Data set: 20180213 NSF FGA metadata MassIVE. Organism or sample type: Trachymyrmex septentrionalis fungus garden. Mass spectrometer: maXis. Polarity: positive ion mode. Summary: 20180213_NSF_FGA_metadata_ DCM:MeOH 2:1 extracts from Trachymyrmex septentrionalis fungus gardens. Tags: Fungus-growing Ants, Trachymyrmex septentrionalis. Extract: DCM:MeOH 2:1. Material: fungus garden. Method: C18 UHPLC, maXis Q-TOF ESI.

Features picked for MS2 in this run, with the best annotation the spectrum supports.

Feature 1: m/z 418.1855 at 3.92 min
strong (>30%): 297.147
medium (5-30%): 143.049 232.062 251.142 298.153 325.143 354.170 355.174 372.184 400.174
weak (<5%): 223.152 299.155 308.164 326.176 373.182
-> C22H28NO7+; most likely C22H27NO7 as [M+H]+. No structure assigned. Estimated probability 0.93.
Fragment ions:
- m/z 143.049 C10H7O+
- m/z 232.062 C12H10NO4+ (C10H18O3 lost)
- m/z 251.142 C18H19O+ (C4H9NO6 lost)
- m/z 297.147 C19H21O3+ (C3H7NO4 lost)
- m/z 325.143 C20H21O4+ (C2H7NO3 lost)
- m/z 326.176 C20H24NO3+ (C2H4O4 lost)
- m/z 354.170 C21H24NO4+ (CH2O2 + H2O lost)
- m/z 400.174 C22H26NO6+ (H2O lost)

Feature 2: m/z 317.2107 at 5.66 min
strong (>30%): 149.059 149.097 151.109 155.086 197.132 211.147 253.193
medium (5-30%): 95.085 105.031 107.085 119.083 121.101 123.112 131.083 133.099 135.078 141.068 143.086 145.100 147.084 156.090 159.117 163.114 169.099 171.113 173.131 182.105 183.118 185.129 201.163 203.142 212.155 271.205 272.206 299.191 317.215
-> Composition C20H29O3+; not identified further. Estimated probability 1.00.
Fragment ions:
- m/z 95.085 C7H11+
- m/z 107.085 C8H11+
- m/z 121.101 C9H13+ (C11H16O3 lost)
- m/z 141.068 C11H9+ (C9H20O3 lost)
- m/z 143.086 C11H11+ (C9H18O3 lost)
- m/z 145.100 C11H13+ (C9H16O3 lost)
- m/z 149.059 C9H9O2+ (C11H20O lost)
- m/z 149.097 C10H13O+ (C10H16O2 lost)
- m/z 155.086 C12H11+ (C8H18O3 lost)
- m/z 159.117 C12H15+ (C8H14O3 lost)
- m/z 173.131 C13H17+ (C7H12O3 lost)
- m/z 197.132 C15H17+ (C5H12O3 lost)
- m/z 201.163 C15H21+ (C5H8O3 lost)
- m/z 203.142 C14H19O+ (C6H10O2 lost)
- m/z 211.147 C16H19+ (C4H10O3 lost)
- m/z 253.193 C19H25+ (CH2O2 + H2O lost)
- m/z 271.205 C19H27O+ (CH2O2 lost)

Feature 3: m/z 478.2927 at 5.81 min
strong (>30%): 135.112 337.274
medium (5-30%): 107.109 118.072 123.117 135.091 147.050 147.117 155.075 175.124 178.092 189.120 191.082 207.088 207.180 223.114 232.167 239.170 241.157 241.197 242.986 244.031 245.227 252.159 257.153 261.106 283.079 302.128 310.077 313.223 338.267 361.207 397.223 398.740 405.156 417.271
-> LPE 18:2, C23H44NO7P, [M+H]+; lysophosphatidylethanolamine by its class-specific fragments. The chain is known only by its carbons and double bonds.
Fragment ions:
- m/z 123.117 C9H15+
- m/z 147.117 C11H15+
- m/z 191.082 C8H16O3P+
- m/z 232.167 C15H22NO+
- m/z 245.227 C18H29+
- m/z 252.159 C14H22NO3+
- m/z 257.153 C17H21O2+
- m/z 337.274 C21H37O3+ (C2H8NO4P lost)
- m/z 338.267 C20H36NO3+ (C3H9O4P lost)

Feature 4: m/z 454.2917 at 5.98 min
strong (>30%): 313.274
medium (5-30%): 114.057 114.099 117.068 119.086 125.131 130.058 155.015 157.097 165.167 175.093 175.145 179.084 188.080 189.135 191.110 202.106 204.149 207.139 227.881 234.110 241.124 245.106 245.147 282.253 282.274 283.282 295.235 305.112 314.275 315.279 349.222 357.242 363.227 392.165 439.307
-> lysophosphatidylethanolamine; LPE 16:0; C21H44NO7P; [M+H]+.
Fragment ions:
- m/z 119.086 C9H11+
- m/z 125.131 C9H17+
- m/z 202.106 C9H16NO4+
- m/z 313.274 C19H37O3+ (C2H8NO4P lost)
- m/z 363.227 C18H36O5P+ (C3H9NO2 lost)

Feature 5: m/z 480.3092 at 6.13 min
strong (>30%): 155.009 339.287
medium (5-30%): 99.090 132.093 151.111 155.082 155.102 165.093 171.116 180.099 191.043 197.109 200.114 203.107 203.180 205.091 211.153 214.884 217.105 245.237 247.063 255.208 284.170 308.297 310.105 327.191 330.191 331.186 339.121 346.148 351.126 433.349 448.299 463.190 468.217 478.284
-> Level 3: LPE 18:1 | C23H46NO7P | [M+H]+.
Fragment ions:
- m/z 151.111 C10H15O+
- m/z 155.009 C3H8O5P+
- m/z 155.082 C5H16O3P+
- m/z 171.116 C13H15+
- m/z 203.107 C13H15O2+
- m/z 203.180 C15H23+
- m/z 308.297 C20H38NO+ (C3H9O6P lost)
- m/z 310.105 C11H21NO7P+ (C12H26 lost)
- m/z 327.191 C14H32O6P+ (C9H15NO lost)
- m/z 331.186 C13H32O7P+ (C10H15N lost)
- m/z 339.287 C21H39O3+ (C2H8NO4P lost)

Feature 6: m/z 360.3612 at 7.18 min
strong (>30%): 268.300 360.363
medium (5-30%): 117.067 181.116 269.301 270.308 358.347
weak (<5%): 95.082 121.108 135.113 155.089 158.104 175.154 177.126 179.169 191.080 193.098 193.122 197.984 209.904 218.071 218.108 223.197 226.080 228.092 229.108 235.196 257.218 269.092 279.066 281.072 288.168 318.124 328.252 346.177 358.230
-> Composition C25H46N+; not identified further. Estimated probability 0.98.
Fragment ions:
- m/z 268.300 C18H38N+ (C7H8 lost)
- m/z 360.363 precursor

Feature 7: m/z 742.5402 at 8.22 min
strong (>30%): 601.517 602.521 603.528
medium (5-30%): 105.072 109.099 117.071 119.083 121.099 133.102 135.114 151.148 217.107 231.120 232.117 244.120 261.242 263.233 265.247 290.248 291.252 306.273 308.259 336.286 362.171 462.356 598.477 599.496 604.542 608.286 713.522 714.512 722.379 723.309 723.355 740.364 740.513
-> Fragments are those of a phosphatidylethanolamine. Mass fits PE 36:3, C41H76NO8P, as [M+H]+. Sum composition; the individual chains are not resolved.
Fragment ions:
- m/z 133.102 C10H13+
- m/z 151.148 C11H19+
- m/z 217.107 C10H17O5+
- m/z 231.120 C11H19O5+
- m/z 232.117 C10H18NO5+
- m/z 261.242 C15H33O3+
- m/z 290.248 C19H32NO+
- m/z 291.252 C16H35O4+
- m/z 308.259 C19H34NO2+
- m/z 336.286 C21H38NO2+
- m/z 362.171 C16H29NO6P+
- m/z 462.356 C28H48NO4+
- m/z 601.517 C39H69O4+ (C2H8NO4P lost)

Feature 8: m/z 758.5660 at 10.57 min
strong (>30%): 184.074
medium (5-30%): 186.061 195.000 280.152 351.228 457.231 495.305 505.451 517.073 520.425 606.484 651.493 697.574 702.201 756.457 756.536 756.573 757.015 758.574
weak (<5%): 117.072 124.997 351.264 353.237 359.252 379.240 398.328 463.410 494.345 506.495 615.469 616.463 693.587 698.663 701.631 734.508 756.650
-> phosphatidylcholine; PC 34:2; C42H80NO8P; [M+H]+.
Fragment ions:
- m/z 280.152 C15H22NO4+
- m/z 351.228 C17H36O5P+
- m/z 351.264 C18H40O4P+
- m/z 398.328 C23H44NO4+
- m/z 463.410 C30H55O3+
- m/z 495.305 C24H48O8P+
- m/z 506.495 C33H64NO2+
- m/z 616.463 C34H67NO6P+ (C8H14O2 lost)
- m/z 651.493 C35H72O8P+ (C7H9N lost)
- m/z 758.574 precursor

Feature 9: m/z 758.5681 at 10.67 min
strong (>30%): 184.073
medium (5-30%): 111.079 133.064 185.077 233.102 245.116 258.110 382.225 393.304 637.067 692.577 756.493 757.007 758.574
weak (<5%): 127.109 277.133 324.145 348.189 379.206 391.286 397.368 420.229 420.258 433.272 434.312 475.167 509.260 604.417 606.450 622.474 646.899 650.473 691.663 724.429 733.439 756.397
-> Lipid: PC 34:2 (C42H80NO8P, [M+H]+).
Fragment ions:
- m/z 111.079 C7H11O+
- m/z 133.064 C9H9O+
- m/z 184.073 C5H15NO4P+
- m/z 258.110 C8H21NO6P+
- m/z 650.473 C34H69NO8P+ (C8H12 lost)
- m/z 758.574 precursor

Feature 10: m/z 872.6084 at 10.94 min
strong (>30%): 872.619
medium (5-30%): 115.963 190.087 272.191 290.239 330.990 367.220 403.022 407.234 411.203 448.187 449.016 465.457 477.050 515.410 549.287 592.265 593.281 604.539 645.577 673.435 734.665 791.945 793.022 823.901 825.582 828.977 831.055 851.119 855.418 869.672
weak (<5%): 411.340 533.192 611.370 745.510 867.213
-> No annotation.

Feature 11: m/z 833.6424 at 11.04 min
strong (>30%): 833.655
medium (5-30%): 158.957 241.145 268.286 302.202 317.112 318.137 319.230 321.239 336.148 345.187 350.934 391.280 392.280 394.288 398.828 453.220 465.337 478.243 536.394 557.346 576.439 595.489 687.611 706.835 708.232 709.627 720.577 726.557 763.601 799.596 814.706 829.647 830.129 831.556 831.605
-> No annotation.

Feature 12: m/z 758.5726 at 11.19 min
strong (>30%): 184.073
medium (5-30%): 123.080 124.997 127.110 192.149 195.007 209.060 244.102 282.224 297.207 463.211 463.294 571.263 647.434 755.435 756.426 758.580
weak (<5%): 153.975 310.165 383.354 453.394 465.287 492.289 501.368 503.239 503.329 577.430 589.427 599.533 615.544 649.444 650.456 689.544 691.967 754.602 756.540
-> [M+H]+ of PC 34:2, C42H80NO8P (rule-based lipid annotation).
Fragment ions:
- m/z 123.080 C8H11O+
- m/z 184.073 C5H15NO4P+
- m/z 209.060 C14H9O2+
- m/z 297.207 C17H29O4+
- m/z 310.165 C16H24NO5+
- m/z 453.394 C28H53O4+
- m/z 501.368 C28H54O5P+
- m/z 615.544 C37H76O4P+ (C5H5NO4 lost)
- m/z 689.544 C39H78O7P+ (C3H3NO lost)

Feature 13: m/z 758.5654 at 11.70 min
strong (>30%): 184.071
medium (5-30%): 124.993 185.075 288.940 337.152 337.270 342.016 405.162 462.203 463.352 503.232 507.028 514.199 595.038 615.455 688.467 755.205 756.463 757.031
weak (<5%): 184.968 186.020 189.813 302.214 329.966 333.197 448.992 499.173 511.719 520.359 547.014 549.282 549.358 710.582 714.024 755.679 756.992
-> phosphatidylcholine; PC 34:2; C42H80NO8P; [M+H]+.
Fragment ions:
- m/z 337.270 C21H37O3+
- m/z 463.352 C25H52O5P+
- m/z 549.358 C28H54O8P+

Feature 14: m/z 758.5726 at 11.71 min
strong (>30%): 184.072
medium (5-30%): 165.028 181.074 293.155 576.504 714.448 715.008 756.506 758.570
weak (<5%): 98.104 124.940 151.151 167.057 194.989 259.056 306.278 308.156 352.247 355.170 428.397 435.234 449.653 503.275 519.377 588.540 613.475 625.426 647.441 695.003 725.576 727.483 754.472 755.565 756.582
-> phosphatidylcholine; PC 34:2; C42H80NO8P; [M+H]+.
Fragment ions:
- m/z 184.072 C5H15NO4P+
- m/z 293.155 C20H21O2+
- m/z 352.247 C20H34NO4+
- m/z 519.377 C28H56O6P+
- m/z 758.570 precursor

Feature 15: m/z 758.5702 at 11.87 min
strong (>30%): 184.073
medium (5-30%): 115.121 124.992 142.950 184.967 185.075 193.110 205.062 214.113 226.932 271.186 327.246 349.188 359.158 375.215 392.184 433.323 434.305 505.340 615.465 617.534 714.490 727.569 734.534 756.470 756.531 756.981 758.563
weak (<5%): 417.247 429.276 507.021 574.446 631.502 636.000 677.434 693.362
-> PC 34:2, C42H80NO8P, [M+H]+; phosphatidylcholine by its class-specific fragments.
Fragment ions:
- m/z 184.073 C5H15NO4P+
- m/z 205.062 C8H14O4P+
- m/z 359.158 C17H28O6P+
- m/z 429.276 C23H42O5P+
- m/z 434.305 C22H45NO5P+
- m/z 631.502 C36H72O6P+ (C6H9NO2 lost)
- m/z 758.563 precursor

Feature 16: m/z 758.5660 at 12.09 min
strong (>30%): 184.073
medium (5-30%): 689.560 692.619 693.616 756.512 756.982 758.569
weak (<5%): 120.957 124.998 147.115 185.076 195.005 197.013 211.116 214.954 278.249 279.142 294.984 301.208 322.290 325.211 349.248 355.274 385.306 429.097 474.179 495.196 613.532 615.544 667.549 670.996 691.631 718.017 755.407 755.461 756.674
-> [M+H]+ of PC 34:2, C42H80NO8P (rule-based lipid annotation).
Fragment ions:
- m/z 184.073 C5H15NO4P+
- m/z 758.569 precursor
